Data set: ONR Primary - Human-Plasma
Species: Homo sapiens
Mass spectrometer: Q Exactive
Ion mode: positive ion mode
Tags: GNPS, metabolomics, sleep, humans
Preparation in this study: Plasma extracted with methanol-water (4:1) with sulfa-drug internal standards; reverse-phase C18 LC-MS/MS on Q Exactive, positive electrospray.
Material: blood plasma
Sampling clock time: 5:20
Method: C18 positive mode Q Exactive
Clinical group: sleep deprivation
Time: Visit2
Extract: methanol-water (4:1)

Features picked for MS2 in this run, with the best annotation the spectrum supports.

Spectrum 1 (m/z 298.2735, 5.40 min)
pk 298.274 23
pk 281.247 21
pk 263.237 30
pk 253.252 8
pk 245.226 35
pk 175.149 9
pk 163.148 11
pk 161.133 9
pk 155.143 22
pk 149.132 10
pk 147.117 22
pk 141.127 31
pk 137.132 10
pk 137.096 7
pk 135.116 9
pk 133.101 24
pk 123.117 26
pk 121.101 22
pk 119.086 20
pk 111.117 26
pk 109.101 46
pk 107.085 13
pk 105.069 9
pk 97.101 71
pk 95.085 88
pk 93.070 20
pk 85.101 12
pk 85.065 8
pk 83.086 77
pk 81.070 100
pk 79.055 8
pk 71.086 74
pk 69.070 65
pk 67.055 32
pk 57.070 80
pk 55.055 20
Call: Main product ions: 95.085 C7H11+, 81.070 C6H9+. Ion formula C18H36NO2+; adduct and structure open.

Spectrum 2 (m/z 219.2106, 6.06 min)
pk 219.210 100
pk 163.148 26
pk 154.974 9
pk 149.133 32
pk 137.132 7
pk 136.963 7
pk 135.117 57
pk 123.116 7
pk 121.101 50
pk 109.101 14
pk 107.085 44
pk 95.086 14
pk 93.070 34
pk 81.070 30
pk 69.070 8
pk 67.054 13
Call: Ion formula C16H27+; adduct and structure open.

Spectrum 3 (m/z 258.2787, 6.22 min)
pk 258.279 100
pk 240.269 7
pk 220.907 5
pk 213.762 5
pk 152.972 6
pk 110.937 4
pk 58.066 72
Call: Ion formula C16H36NO+; adduct and structure open.

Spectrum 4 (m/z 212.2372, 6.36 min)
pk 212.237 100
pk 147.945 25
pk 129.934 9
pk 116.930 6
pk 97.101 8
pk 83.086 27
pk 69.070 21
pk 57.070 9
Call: Ion formula C14H30N+; adduct and structure open.

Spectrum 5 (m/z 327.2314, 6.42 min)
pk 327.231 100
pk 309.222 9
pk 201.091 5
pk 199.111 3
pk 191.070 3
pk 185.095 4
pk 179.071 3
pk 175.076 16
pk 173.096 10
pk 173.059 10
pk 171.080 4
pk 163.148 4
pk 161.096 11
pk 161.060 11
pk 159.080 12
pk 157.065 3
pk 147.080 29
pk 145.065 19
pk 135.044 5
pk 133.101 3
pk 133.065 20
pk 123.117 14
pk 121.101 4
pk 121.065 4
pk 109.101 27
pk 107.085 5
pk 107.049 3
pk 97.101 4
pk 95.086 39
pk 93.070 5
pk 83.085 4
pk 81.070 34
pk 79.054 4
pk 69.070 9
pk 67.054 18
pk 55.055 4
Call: Ion formula C22H31O2+; adduct and structure open.

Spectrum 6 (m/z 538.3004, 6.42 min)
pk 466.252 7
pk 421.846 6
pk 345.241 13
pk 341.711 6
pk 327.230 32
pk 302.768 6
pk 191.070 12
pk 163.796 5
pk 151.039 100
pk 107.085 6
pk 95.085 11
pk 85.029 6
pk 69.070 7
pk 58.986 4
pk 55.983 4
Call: C28H44NO9+; most likely C28H40O9 as [M+NH4]+. No structure assigned.

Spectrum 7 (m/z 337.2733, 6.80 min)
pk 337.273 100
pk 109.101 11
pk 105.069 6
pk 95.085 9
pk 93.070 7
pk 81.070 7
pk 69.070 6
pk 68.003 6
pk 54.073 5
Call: C21H36O3, seen as [M+H]+; assigned to Pregnanetriol, CC(O)C1(O)CCC2C3CCC4CC(O)CCC4(C)C3CCC21C.
Structure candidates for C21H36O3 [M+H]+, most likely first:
  Pregnanetriol, CC(O)C1(O)CCC2C3CCC4CC(O)CCC4(C)C3CCC21C (96%)
  something else (4%)

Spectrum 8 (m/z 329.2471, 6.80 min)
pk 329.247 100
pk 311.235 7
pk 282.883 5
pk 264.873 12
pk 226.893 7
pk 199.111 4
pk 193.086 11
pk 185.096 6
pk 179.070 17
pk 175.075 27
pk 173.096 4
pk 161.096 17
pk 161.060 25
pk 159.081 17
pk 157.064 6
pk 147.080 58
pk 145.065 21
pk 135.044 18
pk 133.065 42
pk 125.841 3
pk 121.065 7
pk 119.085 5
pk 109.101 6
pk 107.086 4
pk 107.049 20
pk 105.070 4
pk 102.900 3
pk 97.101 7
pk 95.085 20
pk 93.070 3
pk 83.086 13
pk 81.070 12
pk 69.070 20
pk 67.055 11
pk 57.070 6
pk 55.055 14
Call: Ion formula C22H33O2+; adduct and structure open.

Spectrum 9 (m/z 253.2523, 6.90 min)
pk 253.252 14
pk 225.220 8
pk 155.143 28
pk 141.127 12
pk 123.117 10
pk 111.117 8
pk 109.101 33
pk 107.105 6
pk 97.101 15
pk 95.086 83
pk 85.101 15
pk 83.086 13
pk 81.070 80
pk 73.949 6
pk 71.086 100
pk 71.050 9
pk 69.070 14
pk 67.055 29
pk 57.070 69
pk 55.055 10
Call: Fragment formulas: 95.086 C7H11+, 81.070 C6H9+, 71.086 C5H11+. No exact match. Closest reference: stearic acid, CCCCCCCCCCCCCCCCCC(=O)O ([M+H-H2O]+ 267.2682), shifted by -14.0157 (-CH2). That gives C17H33O+. The link is tentative.
